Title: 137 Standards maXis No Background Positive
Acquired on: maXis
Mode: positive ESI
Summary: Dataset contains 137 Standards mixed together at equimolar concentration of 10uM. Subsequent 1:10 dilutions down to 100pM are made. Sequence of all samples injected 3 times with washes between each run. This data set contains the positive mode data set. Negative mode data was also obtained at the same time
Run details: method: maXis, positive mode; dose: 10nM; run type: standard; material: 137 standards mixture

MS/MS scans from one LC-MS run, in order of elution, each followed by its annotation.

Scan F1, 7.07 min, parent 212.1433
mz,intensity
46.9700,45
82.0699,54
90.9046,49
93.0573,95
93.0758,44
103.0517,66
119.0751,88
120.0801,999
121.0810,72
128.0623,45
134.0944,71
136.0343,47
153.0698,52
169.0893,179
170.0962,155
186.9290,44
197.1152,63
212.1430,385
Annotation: Main product ions: 170.0962 C12H12N+, 153.0698 C12H9+, 120.0801 C8H10N+. C15H18N+; most likely C15H17N as [M+H]+. No structure assigned. Estimated probability 0.95.
Ranked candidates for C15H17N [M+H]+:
- N-phenyl-4-propan-2-ylaniline, CC(C)c1ccc(Nc2ccccc2)cc1, p=0.14
- something else, p=0.86

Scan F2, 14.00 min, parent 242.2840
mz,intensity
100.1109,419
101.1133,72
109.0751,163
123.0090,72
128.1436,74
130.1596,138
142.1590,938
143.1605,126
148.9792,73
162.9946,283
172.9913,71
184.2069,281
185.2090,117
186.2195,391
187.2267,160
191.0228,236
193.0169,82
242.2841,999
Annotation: Main product ions: 184.2069 C12H26N+, 142.1590 C9H20N+, 130.1596 C8H20N+, 128.1436 C8H18N+, 100.1109 C6H14N+. Composition C16H36N+; not identified further. Estimated probability 1.00.
